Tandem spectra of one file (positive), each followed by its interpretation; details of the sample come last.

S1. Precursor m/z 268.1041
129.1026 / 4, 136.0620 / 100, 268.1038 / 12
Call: Composition C10H14N5O4+; not identified further. Elutes at 2.6 min. Energy setting: 32.
Peak assignments: 268.1038 C10H14N5O4+ (precursor) | 136.0620 C5H6N5+
Chance of each structure for C10H13N5O4 [M+H]+: 12% 2-(hydroxymethyl)-5-(2-imino-1H-purin-9-yl)oxolane-3,4-diol, N=c1nc2c(c[nH]1)ncn2C1OC(CO)C(O)C1O | 6% Adenosine, Nc1ncnc2c1ncn2C1OC(CO)C(O)C1O | 5% 2-(6-aminopurin-9-yl)-5-methoxyoxolane-3,4-diol, COC1OC(n2cnc3c(N)ncnc32)C(O)C1O | 77% something else

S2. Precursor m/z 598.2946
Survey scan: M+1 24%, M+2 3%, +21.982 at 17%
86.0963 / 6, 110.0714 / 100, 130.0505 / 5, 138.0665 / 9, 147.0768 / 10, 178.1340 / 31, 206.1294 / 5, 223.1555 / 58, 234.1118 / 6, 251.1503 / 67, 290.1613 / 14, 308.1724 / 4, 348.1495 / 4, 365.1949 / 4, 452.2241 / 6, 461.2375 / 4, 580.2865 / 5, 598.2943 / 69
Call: Likely formula C24H39N9O9 ([M+H]+, ion C24H40N9O9+). Likely class: Polypeptides. Elutes at 2.6 min. Energy setting: 32.
Peak assignments: 598.2943 C24H40N9O9+ (precursor) | 580.2865 C24H38N9O8+ (H2O lost) | 452.2241 C19H30N7O6+ | 308.1724 C14H22N5O3+ | 290.1613 C14H20N5O2+ | 251.1503 C12H19N4O2+ | 234.1118 C13H16NO3+ | 223.1555 C11H19N4O+ | 206.1294 C11H16N3O+ | 178.1340 C10H16N3+ | 147.0768 C5H11N2O3+ | 138.0665 C6H8N3O+ | 130.0505 C5H8NO3+ | 110.0714 C5H8N3+ | 86.0963 C5H12N+

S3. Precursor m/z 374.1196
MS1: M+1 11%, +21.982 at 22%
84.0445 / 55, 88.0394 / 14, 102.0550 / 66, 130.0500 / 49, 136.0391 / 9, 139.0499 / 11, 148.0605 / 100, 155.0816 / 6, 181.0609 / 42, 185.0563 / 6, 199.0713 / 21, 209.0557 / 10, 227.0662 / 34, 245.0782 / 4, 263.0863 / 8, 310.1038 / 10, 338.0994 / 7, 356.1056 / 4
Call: Likely formula C14H19N3O9 ([M+H]+, ion C14H20N3O9+). Elutes at 2.6 min. Energy setting: 32.
Peak assignments: 338.0994 C14H16N3O7+ (2 H2O lost) | 310.1038 C13H16N3O6+ (CH2O2 + H2O lost) | 227.0662 C9H11N2O5+ | 209.0557 C9H9N2O4+ | 199.0713 C8H11N2O4+ | 185.0563 C7H9N2O4+ | 181.0609 C8H9N2O3+ | 155.0816 C7H11N2O2+ | 148.0605 C5H10NO4+ | 139.0499 C6H7N2O2+ | 136.0391 C7H6NO2+ | 130.0500 C5H8NO3+ | 102.0550 C4H8NO2+ | 88.0394 C3H6NO2+ | 84.0445 C4H6NO+
Chance of each structure: 13% O=C(O)CCC(NC(=O)C(CC(=O)O)NC(=O)C1CCC(=O)N1)C(=O)O as [M+H]+ (in silico) | 7% Glu-Asp-Glu, NC(CCC(=O)O)C(=O)NC(CC(=O)O)C(=O)NC(CCC(=O)O)C(=O)O as [M+H-H2O]+ | 80% something else

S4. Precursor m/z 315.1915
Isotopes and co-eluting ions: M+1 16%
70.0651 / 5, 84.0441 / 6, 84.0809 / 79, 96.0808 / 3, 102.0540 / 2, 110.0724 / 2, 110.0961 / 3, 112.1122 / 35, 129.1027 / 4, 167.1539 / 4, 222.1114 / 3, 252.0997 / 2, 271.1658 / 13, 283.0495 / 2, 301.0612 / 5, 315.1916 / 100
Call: Best formula C15H26N2O5 as [M+H]+; not identified further. Elutes at 2.6 min. Energy setting: 32.
Peak assignments: 315.1916 C15H27N2O5+ (precursor) | 271.1658 C13H23N2O4+ (C2H4O lost) | 167.1539 C10H19N2+ | 129.1027 C6H13N2O+ | 112.1122 C7H14N+ | 96.0808 C6H10N+ | 84.0809 C5H10N+ | 84.0441 C4H6NO+ | 70.0651 C4H8N+

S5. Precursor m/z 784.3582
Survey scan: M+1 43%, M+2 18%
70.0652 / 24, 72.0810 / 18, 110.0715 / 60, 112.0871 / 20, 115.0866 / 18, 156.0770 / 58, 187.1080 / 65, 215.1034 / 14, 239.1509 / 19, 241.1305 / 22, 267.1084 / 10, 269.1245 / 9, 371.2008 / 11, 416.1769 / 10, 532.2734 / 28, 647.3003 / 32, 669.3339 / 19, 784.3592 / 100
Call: Likely formula C31H49N11O13 ([M+H]+, ion C31H50N11O13+). Elutes at 2.7 min. Energy setting: 32.
Peak assignments: 784.3592 C31H50N11O13+ (precursor) | 647.3003 C25H43N8O12+ | 269.1245 C11H17N4O4+ | 241.1305 C10H17N4O3+ | 239.1509 C11H19N4O2+ | 187.1080 C8H15N2O3+ | 156.0770 C6H10N3O2+ | 115.0866 C5H11N2O+ | 112.0871 C5H10N3+ | 110.0715 C5H8N3+ | 72.0810 C4H10N+ | 70.0652 C4H8N+
Chance of each structure for C31H49N11O13 [M+H]+: 21% CC(C)C(NC(=O)C(N)CC(=O)O)C(=O)NC(CCCNC(=N)N)C(=O)NC(CCC(=O)O)C(=O)NC(CCC(=O)O)C(=O)NC(Cc1cnc[nH]1)C(=O)O (in silico) | 79% something else

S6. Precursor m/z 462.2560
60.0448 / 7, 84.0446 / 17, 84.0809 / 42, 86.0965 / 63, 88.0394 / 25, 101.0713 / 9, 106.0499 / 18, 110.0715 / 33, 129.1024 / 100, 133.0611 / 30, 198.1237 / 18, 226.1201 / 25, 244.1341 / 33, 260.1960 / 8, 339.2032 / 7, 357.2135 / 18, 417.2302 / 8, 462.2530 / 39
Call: Likely formula C19H35N5O8 ([M+H]+, ion C19H36N5O8+). Likely class: Polypeptides. Elutes at 2.7 min. Energy setting: 32.
Peak assignments: 462.2530 C19H36N5O8+ (precursor) | 357.2135 C16H29N4O5+ | 339.2032 C16H27N4O4+ | 244.1341 C15H18NO2+ | 226.1201 C12H18O4+• | 198.1237 C9H16N3O2+ | 133.0611 C4H9N2O3+ | 129.1024 C6H13N2O+ | 110.0715 C5H8N3+ | 106.0499 C3H8NO3+ | 101.0713 C4H9N2O+ | 88.0394 C3H6NO2+ | 86.0965 C5H12N+ | 84.0809 C5H10N+ | 84.0446 C4H6NO+ | 60.0448 C2H6NO+

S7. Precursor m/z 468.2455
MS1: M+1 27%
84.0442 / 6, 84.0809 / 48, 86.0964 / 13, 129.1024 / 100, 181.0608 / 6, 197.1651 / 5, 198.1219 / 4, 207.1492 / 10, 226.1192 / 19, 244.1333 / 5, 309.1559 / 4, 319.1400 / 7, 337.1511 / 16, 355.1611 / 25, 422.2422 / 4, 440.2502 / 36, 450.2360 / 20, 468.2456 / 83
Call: Composition C21H34N5O7+; not identified further. Elutes at 2.7 min. Energy setting: 32.
Peak assignments: 468.2456 C21H34N5O7+ (precursor) | 450.2360 C21H32N5O6+ (H2O lost) | 440.2502 C20H34N5O6+ (CO lost) | 355.1611 C15H23N4O6+ | 337.1511 C15H21N4O5+ | 319.1400 C15H19N4O4+ | 309.1559 C14H21N4O4+ | 244.1333 C15H18NO2+ | 226.1192 C10H16N3O3+ | 207.1492 C12H19N2O+ | 197.1651 C11H21N2O+ | 181.0608 C8H9N2O3+ | 129.1024 C6H13N2O+ | 86.0964 C5H12N+ | 84.0809 C5H10N+ | 84.0442 C4H6NO+

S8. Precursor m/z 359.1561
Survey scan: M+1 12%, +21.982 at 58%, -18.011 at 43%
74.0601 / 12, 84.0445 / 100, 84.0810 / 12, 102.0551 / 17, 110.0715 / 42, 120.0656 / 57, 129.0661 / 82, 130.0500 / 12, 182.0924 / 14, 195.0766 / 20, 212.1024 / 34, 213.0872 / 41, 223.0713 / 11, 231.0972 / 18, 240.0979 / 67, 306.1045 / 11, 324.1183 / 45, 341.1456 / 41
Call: Likely formula C14H22N4O7 ([M+H]+, ion C14H23N4O7+). Elutes at 2.8 min. Energy setting: 32.
Peak assignments: 341.1456 C14H21N4O6+ (H2O lost) | 324.1183 C14H18N3O6+ (H2O + NH3 lost) | 240.0979 C10H14N3O4+ | 231.0972 C9H15N2O5+ | 223.0713 C10H11N2O4+ | 213.0872 C9H13N2O4+ | 212.1024 C9H14N3O3+ | 195.0766 C9H11N2O3+ | 182.0924 C8H12N3O2+ | 130.0500 C5H8NO3+ | 129.0661 C5H9N2O2+ | 120.0656 C4H10NO3+ | 110.0715 C5H8N3+ | 102.0551 C4H8NO2+ | 84.0810 C5H10N+ | 84.0445 C4H6NO+ | 74.0601 C3H8NO+

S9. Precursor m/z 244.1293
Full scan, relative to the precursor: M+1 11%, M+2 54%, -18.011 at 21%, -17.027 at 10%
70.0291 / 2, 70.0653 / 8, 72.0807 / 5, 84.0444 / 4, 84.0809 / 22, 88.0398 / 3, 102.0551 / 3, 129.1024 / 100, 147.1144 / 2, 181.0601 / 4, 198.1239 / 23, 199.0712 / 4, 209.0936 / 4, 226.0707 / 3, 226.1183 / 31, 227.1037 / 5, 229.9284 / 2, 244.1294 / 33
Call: Composition C10H18N3O4+; not identified further. Elutes at 2.8 min. Energy setting: 32.
Peak assignments: 244.1294 C10H18N3O4+ (precursor) | 227.1037 C10H15N2O4+ (NH3 lost) | 226.1183 C10H16N3O3+ (H2O lost) | 198.1239 C9H16N3O2+ (CH2O2 lost) | 129.1024 C6H13N2O+ | 84.0809 C5H10N+ | 72.0807 C4H10N+ | 70.0653 C4H8N+

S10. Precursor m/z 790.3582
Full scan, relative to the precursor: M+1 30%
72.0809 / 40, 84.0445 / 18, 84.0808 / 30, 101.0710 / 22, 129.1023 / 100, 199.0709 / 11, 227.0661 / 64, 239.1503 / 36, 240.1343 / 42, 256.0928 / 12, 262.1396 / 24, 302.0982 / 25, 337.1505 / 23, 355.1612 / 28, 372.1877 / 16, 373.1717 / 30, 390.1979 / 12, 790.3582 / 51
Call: Likely formula C31H51N9O15 ([M+H]+, ion C31H52N9O15+). Elutes at 2.8 min. Energy setting: 32.
Peak assignments: 790.3582 C31H52N9O15+ (precursor) | 302.0982 C11H16N3O7+ | 262.1396 C10H20N3O5+ | 256.0928 C10H14N3O5+ | 240.1343 C11H18N3O3+ | 239.1503 C11H19N4O2+ | 227.0661 C9H11N2O5+ | 199.0709 C8H11N2O4+ | 129.1023 C6H13N2O+ | 101.0710 C4H9N2O+ | 84.0808 C5H10N+ | 84.0445 C4H6NO+ | 72.0809 C4H10N+

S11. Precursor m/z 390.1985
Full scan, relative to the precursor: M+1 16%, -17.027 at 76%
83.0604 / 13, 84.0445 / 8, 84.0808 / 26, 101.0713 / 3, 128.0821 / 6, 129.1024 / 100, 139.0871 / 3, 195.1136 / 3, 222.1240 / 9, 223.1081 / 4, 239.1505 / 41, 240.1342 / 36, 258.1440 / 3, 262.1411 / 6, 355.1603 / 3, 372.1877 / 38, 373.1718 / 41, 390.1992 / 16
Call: Likely formula C15H27N5O7 ([M+H]+, ion C15H28N5O7+). Elutes at 2.8 min. Energy setting: 32.
Peak assignments: 390.1992 C15H28N5O7+ (precursor) | 373.1718 C15H25N4O7+ (NH3 lost) | 372.1877 C15H26N5O6+ (H2O lost) | 240.1342 C11H18N3O3+ | 239.1505 C11H19N4O2+ | 222.1240 C11H16N3O2+ | 129.1024 C6H13N2O+ | 128.0821 C5H10N3O+ | 84.0808 C5H10N+ | 84.0445 C4H6NO+ | 83.0604 C4H7N2+
Chance of each structure for C15H27N5O7 [M+H]+: 48% Gln-Lys-Asp, NCCCCC(NC(=O)C(N)CCC(N)=O)C(=O)NC(CC(=O)O)C(=O)O | 52% something else

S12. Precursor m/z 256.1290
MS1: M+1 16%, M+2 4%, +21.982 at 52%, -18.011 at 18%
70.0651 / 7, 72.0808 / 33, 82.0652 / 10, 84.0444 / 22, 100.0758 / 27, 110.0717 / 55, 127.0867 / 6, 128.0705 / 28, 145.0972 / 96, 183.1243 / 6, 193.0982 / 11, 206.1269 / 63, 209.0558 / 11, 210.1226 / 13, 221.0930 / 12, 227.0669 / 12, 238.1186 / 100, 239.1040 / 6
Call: Composition C11H18N3O4+; not identified further. Elutes at 2.8 min. Energy setting: 32.
Peak assignments: 238.1186 C11H16N3O3+ (H2O lost) | 221.0930 C11H13N2O3+ (H2O + NH3 lost) | 193.0982 C10H13N2O2+ (CH5NO2 lost) | 145.0972 C6H13N2O2+ | 128.0705 C6H10NO2+ | 127.0867 C6H11N2O+ | 110.0717 C5H8N3+ | 100.0758 C5H10NO+ | 84.0444 C4H6NO+ | 82.0652 C5H8N+ | 72.0808 C4H10N+ | 70.0651 C4H8N+

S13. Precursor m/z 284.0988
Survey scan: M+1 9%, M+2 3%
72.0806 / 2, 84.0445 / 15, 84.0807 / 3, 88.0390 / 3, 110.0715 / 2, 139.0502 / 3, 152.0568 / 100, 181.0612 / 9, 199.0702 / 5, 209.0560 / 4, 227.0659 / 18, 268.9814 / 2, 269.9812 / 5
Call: Ion formula probably C10H14N5O5+. Elutes at 2.8 min. Energy setting: 32.
Peak assignments: 227.0659 C9H11N2O5+ (CH3N3 lost) | 181.0612 C8H9N2O3+ | 152.0568 C5H6N5O+ | 84.0445 C4H6NO+
Chance of each structure for C10H13N5O5 [M+H]+: 13% Guanosine, Nc1nc2c(ncn2C2OC(CO)C(O)C2O)c(=O)[nH]1 | 87% something else

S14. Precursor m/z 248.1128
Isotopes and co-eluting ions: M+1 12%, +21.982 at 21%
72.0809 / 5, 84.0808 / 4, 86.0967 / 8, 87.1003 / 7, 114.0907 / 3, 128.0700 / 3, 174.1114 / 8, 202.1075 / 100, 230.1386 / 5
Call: Likely formula C10H17NO6 ([M+H]+, ion C10H18NO6+). Elutes at 2.8 min. Energy setting: 32.
Peak assignments: 202.1075 C9H16NO4+ (CH2O2 lost) | 86.0967 C5H12N+ | 84.0808 C5H10N+ | 72.0809 C4H10N+

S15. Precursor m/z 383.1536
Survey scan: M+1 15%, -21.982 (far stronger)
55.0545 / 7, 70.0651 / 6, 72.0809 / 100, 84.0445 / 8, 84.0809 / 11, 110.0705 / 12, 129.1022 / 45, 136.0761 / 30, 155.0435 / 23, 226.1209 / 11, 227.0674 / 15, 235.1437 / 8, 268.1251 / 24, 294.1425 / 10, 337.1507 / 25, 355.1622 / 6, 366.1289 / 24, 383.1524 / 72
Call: Likely formula C14H24N4O7 ([M+Na]+, ion C14H24N4NaO7+). Elutes at 2.8 min. Energy setting: 32.
Peak assignments: 383.1524 C14H24N4NaO7+ (precursor) | 366.1289 C14H21N3NaO7+ (NH3 lost) | 294.1425 C12H21N3NaO4+ (C2H3NO3 lost) | 235.1437 C13H19N2O2+ | 226.1209 C13H17NNaO+ | 155.0435 C4H8N2NaO3+ | 136.0761 C8H10NO+ | 129.1022 C6H13N2O+ | 84.0809 C5H10N+ | 84.0445 C4H6NO+ | 72.0809 C4H10N+ | 70.0651 C4H8N+ | 55.0545 C4H7+

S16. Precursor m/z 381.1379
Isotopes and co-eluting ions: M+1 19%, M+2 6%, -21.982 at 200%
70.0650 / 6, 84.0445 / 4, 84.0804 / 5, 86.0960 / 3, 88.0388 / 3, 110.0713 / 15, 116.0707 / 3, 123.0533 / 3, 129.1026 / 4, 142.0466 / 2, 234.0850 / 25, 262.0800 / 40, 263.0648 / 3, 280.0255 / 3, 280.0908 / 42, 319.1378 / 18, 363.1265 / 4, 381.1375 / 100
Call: Likely formula C14H22N4O7 ([M+Na]+, ion C14H22N4NaO7+). This ion alone may not settle the call. Elutes at 2.8 min. Energy setting: 32.
Peak assignments: 381.1375 C14H22N4NaO7+ (precursor) | 363.1265 C14H20N4NaO6+ (H2O lost) | 319.1378 C13H20N4NaO4+ (CH2O3 lost) | 280.0908 C10H15N3NaO5+ | 263.0648 C10H12N2NaO5+ | 262.0800 C10H13N3NaO4+ | 234.0850 C9H13N3NaO3+ | 129.1026 C6H13N2O+ | 123.0533 C4H8N2NaO+ | 116.0707 C5H10NO2+ | 110.0713 C5H8N3+ | 88.0388 C3H6NO2+ | 86.0960 C5H12N+ | 84.0804 C5H10N+ | 84.0445 C4H6NO+ | 70.0650 C4H8N+

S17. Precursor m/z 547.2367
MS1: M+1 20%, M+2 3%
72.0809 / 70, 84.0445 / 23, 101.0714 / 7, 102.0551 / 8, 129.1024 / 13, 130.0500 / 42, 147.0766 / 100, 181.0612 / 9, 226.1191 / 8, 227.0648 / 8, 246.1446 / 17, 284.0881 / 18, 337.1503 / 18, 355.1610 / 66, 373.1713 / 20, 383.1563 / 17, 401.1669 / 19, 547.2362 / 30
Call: Likely formula C21H34N6O11 ([M+H]+, ion C21H35N6O11+). Elutes at 2.8 min. Energy setting: 32.
Peak assignments: 547.2362 C21H35N6O11+ (precursor) | 401.1669 C16H25N4O8+ | 284.0881 C11H14N3O6+ | 246.1446 C10H20N3O4+ | 226.1191 C10H16N3O3+ | 181.0612 C8H9N2O3+ | 147.0766 C5H11N2O3+ | 130.0500 C5H8NO3+ | 129.1024 C6H13N2O+ | 102.0551 C4H8NO2+ | 101.0714 C4H9N2O+ | 84.0445 C4H6NO+ | 72.0809 C4H10N+
Chance of each structure for C21H34N6O11 [M+H]+: 13% CC(C)C(NC(=O)CNC(=O)C(CC(=O)O)NC(=O)C(N)CCC(=O)O)C(=O)NC(CCC(N)=O)C(=O)O (in silico) | 87% something else

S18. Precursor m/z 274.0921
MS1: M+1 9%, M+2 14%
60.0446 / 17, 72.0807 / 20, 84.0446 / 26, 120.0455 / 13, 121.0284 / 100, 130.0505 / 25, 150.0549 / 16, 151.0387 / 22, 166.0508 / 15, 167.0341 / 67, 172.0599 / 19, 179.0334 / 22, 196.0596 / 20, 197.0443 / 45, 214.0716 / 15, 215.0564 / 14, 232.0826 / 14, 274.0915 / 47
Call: C11H19NO9, seen as [M+H-2H2O]+. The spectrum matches N-acetylneuraminate, CC(O)=NC1C(O)CC(O)(C(=O)O)OC1C(O)C(O)CO (MSI level 2). Elutes at 2.8 min. Energy setting: 32.
Peak assignments: 274.0915 C11H16NO7+ (precursor) | 232.0826 C9H14NO6+ (C2H2O lost) | 214.0716 C9H12NO5+ (C2H4O2 lost) | 197.0443 C9H9O5+ (C2H7NO2 lost) | 196.0596 C9H10NO4+ (C2H6O3 lost) | 179.0334 C9H7O4+ (C2H9NO3 lost) | 172.0599 C7H10NO4+ | 167.0341 C8H7O4+ | 166.0508 C8H8NO3+ | 151.0387 C8H7O3+ | 150.0549 C8H8NO2+ | 130.0505 C5H8NO3+ | 121.0284 C7H5O2+ | 84.0446 C4H6NO+ | 60.0446 C2H6NO+

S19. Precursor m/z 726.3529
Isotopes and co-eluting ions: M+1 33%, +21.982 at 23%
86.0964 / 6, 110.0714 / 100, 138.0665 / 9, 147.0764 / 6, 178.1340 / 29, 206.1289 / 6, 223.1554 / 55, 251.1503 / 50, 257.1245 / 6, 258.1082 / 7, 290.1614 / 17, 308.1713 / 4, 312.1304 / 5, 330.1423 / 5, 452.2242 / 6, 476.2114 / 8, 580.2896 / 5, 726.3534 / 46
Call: Likely formula C29H47N11O11 ([M+H]+, ion C29H48N11O11+). Elutes at 2.8 min. Energy setting: 32.
Peak assignments: 726.3534 C29H48N11O11+ (precursor) | 290.1614 C14H20N5O2+ | 258.1082 C10H16N3O5+ | 257.1245 C10H17N4O4+ | 251.1503 C12H19N4O2+ | 223.1554 C11H19N4O+ | 206.1289 C11H16N3O+ | 178.1340 C10H16N3+ | 147.0764 C5H11N2O3+ | 138.0665 C6H8N3O+ | 110.0714 C5H8N3+ | 86.0964 C5H12N+
Chance of each structure for C29H47N11O11 [M+H]+: 11% CC(C)CC(NC(=O)C(N)Cc1cnc[nH]1)C(=O)NCC(=O)NCC(=O)NC(CO)C(=O)NC(CCC(N)=O)C(=O)NC(CCC(N)=O)C(=O)O (in silico) | 89% something else

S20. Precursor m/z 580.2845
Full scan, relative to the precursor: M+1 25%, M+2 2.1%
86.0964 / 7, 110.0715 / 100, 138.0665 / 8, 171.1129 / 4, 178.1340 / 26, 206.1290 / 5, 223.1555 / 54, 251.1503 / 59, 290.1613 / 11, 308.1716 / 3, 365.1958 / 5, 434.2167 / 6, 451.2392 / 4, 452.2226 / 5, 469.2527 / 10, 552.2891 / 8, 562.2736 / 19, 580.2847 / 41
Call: Likely formula C24H37N9O8 ([M+H]+, ion C24H38N9O8+). Likely class: Carboxylic acids and derivatives. Elutes at 2.8 min. Energy setting: 32.
Peak assignments: 580.2847 C24H38N9O8+ (precursor) | 562.2736 C24H36N9O7+ (H2O lost) | 552.2891 C23H38N9O7+ (CO lost) | 469.2527 C19H33N8O6+ | 452.2226 C14H30N9O8+ | 290.1613 C14H20N5O2+ | 251.1503 C12H19N4O2+ | 223.1555 C11H19N4O+ | 206.1290 C11H16N3O+ | 178.1340 C10H16N3+ | 138.0665 C6H8N3O+ | 110.0715 C5H8N3+ | 86.0964 C5H12N+

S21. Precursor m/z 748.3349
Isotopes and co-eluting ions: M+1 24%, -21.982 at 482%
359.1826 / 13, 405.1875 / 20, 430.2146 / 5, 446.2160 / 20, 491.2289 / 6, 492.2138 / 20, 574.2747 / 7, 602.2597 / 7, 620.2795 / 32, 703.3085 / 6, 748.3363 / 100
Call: Likely formula C29H47N11O11 ([M+Na]+, ion C29H47N11NaO11+). This ion alone may not settle the call. Elutes at 2.8 min. Energy setting: 32.
Peak assignments: 748.3363 C29H47N11NaO11+ (precursor) | 602.2597 C27H36N7O9+

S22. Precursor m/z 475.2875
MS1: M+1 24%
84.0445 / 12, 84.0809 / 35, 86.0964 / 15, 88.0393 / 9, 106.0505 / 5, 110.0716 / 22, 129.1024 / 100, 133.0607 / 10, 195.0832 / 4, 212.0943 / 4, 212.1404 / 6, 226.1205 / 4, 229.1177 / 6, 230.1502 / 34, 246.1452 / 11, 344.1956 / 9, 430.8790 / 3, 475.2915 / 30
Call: Likely formula C20H38N6O7 ([M+H]+, ion C20H39N6O7+). Elutes at 2.9 min. Energy setting: 32.
Peak assignments: 475.2915 C20H39N6O7+ (precursor) | 246.1452 C10H20N3O4+ | 230.1502 C10H20N3O3+ | 229.1177 C10H17N2O4+ | 212.1404 C10H18N3O2+ | 133.0607 C4H9N2O3+ | 129.1024 C6H13N2O+ | 110.0716 C5H8N3+ | 106.0505 C3H8NO3+ | 88.0393 C3H6NO2+ | 86.0964 C5H12N+ | 84.0809 C5H10N+ | 84.0445 C4H6NO+

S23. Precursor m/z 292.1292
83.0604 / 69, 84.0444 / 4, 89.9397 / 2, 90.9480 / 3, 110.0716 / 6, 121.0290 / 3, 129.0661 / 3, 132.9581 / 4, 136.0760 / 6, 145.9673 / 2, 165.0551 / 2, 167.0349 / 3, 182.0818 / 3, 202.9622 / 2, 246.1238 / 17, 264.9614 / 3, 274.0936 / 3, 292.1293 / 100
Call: Composition C14H18N3O4+; not identified further. Elutes at 2.9 min. Energy setting: 32.
Peak assignments: 292.1293 C14H18N3O4+ (precursor) | 246.1238 C13H16N3O2+ (CH2O2 lost) | 182.0818 C9H12NO3+ | 167.0349 C8H7O4+ | 136.0760 C8H10NO+ | 129.0661 C5H9N2O2+ | 110.0716 C5H8N3+ | 84.0444 C4H6NO+ | 83.0604 C4H7N2+

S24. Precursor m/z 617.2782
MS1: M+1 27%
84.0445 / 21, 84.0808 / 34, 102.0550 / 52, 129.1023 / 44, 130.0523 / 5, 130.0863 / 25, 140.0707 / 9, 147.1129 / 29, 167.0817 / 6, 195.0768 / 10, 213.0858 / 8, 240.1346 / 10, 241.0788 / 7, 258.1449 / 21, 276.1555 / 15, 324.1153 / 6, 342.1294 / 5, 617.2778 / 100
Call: Likely formula C25H40N6O12 ([M+H]+, ion C25H41N6O12+). Elutes at 2.9 min. Energy setting: 32.
Peak assignments: 617.2778 C25H41N6O12+ (precursor) | 342.1294 C14H20N3O7+ | 324.1153 C9H18N5O8+ | 276.1555 C11H22N3O5+ | 258.1449 C11H20N3O4+ | 241.0788 C5H13N4O7+ | 240.1346 C11H18N3O3+ | 213.0858 C7H11N5O3+• | 195.0768 C9H11N2O3+ | 167.0817 C8H11N2O2+ | 147.1129 C6H15N2O2+ | 140.0707 C7H10NO2+ | 130.0863 C6H12NO2+ | 130.0523 C8H6N2+• | 129.1023 C6H13N2O+ | 102.0550 C4H8NO2+ | 84.0808 C5H10N+ | 84.0445 C4H6NO+
Chance of each structure for C25H40N6O12 [M+H]+: 21% CC(O)C(NC(=O)C1CCC(=O)N1)C(=O)NC(CCC(=O)O)C(=O)NC(CCC(=O)O)C(=O)NC(CCCCN)C(=O)O (in silico) | 79% something else

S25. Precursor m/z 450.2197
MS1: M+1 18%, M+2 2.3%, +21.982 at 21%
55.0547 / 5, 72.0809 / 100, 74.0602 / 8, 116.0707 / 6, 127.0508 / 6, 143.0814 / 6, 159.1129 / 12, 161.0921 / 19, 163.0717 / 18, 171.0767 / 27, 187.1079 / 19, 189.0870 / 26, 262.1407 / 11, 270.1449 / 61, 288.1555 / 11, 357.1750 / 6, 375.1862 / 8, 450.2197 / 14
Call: Likely formula C17H31N5O9 ([M+H]+, ion C17H32N5O9+). Elutes at 2.9 min. Energy setting: 32.
Peak assignments: 450.2197 C17H32N5O9+ (precursor) | 288.1555 C12H22N3O5+ | 270.1449 C12H20N3O4+ | 262.1407 C10H20N3O5+ | 189.0870 C7H13N2O4+ | 187.1079 C8H15N2O3+ | 171.0767 C7H11N2O3+ | 163.0717 C5H11N2O4+ | 161.0921 C6H13N2O3+ | 159.1129 C7H15N2O2+ | 143.0814 C6H11N2O2+ | 127.0508 C5H7N2O2+ | 116.0707 C5H10NO2+ | 74.0602 C3H8NO+ | 72.0809 C4H10N+ | 55.0547 C4H7+

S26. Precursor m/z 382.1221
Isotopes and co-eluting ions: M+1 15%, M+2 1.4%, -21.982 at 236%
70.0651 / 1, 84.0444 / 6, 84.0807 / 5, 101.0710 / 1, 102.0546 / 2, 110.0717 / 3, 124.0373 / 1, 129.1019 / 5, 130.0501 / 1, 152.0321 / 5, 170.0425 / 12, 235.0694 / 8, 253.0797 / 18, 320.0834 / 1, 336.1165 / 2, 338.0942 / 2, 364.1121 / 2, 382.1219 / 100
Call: Likely formula C14H21N3O8 ([M+Na]+, ion C14H21N3NaO8+). Elutes at 2.9 min. Energy setting: 32.
Peak assignments: 382.1219 C14H21N3NaO8+ (precursor) | 364.1121 C14H19N3NaO7+ (H2O lost) | 336.1165 C13H19N3NaO6+ (CH2O2 lost) | 253.0797 C9H14N2NaO5+ | 235.0694 C9H12N2NaO4+ | 170.0425 C5H9NNaO4+ | 152.0321 C5H7NNaO3+ | 130.0501 C5H8NO3+ | 129.1019 C6H13N2O+ | 124.0373 C4H7NNaO2+ | 110.0717 C5H8N3+ | 102.0546 C4H8NO2+ | 101.0710 C4H9N2O+ | 84.0807 C5H10N+ | 84.0444 C4H6NO+ | 70.0651 C4H8N+
Chance of each structure for C14H21N3O8 [M+Na]+: 15% CC(O)C(NC(=O)C1CCC(=O)N1)C(=O)NC(CCC(=O)O)C(=O)O (in silico) | 3% CC=C(NC(=O)C(NC=O)C(C)O)C(=O)NC(CCC(=O)O)C(=O)O (in silico) | 82% something else

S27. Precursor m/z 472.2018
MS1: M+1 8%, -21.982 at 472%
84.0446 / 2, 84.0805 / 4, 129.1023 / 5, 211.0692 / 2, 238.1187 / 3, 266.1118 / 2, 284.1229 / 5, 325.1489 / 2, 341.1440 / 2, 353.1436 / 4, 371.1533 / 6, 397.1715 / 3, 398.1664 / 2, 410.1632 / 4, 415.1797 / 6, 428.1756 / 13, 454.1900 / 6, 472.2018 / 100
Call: Likely formula C17H31N5O9 ([M+Na]+, ion C17H31N5NaO9+). Elutes at 2.9 min. Energy setting: 32.
Peak assignments: 472.2018 C17H31N5NaO9+ (precursor) | 454.1900 C17H29N5NaO8+ (H2O lost) | 428.1756 C15H27N5NaO8+ (C2H4O lost) | 415.1797 C15H28N4NaO8+ (C2H3NO lost) | 397.1715 C17H25N4O7+ (H6NNaO2 lost) | 371.1533 C13H24N4NaO7+ | 353.1436 C13H22N4NaO6+ | 341.1440 C12H22N4NaO6+ | 284.1229 C10H19N3NaO5+ | 266.1118 C10H17N3NaO4+ | 238.1187 C11H16N3O3+ | 211.0692 C7H12N2NaO4+ | 129.1023 C6H13N2O+ | 84.0805 C5H10N+ | 84.0446 C4H6NO+

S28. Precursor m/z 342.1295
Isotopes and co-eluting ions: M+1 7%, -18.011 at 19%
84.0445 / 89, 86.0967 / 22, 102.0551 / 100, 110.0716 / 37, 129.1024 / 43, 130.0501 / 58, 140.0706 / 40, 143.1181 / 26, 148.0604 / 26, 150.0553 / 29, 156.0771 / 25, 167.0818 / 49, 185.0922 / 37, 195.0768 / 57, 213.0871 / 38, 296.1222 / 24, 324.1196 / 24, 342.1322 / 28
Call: Composition C14H20N3O7+; not identified further. Elutes at 2.9 min. Energy setting: 32.
Peak assignments: 342.1322 C14H20N3O7+ (precursor) | 324.1196 C14H18N3O6+ (H2O lost) | 213.0871 C9H13N2O4+ | 195.0768 C9H11N2O3+ | 185.0922 C8H13N2O3+ | 167.0818 C8H11N2O2+ | 156.0771 C6H10N3O2+ | 150.0553 C8H8NO2+ | 148.0604 C5H10NO4+ | 143.1181 C7H15N2O+ | 140.0706 C7H10NO2+ | 130.0501 C5H8NO3+ | 129.1024 C6H13N2O+ | 110.0716 C5H8N3+ | 102.0551 C4H8NO2+ | 86.0967 C5H12N+ | 84.0445 C4H6NO+

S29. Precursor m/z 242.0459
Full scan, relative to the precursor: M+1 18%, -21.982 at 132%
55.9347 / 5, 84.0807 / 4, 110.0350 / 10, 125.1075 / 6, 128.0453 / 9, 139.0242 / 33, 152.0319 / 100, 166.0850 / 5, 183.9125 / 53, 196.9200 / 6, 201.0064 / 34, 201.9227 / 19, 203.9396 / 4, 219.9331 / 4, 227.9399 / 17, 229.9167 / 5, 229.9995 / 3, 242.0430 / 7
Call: Likely formula C8H13NO4S ([M+Na]+, ion C8H13NNaO4S+). This ion alone may not settle the call. Elutes at 2.9 min. Energy setting: 32.
Peak assignments: 152.0319 C5H7NNaO3+ (C3H6OS lost) | 84.0807 C5H10N+

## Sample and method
Sample origin: Homo sapiens
Instrument: Thermo Q Exactive HF-X Orbitrap
Preparation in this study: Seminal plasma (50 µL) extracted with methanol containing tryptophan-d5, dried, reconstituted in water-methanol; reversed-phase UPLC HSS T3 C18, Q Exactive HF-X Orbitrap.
Material: seminal plasma
Birth outcome: Live birth
Clinical group: low semen quality
Run details: seminal quality: LSQ
Project: Sperm Environmental Epigenetics and Development Study (SEEDS)
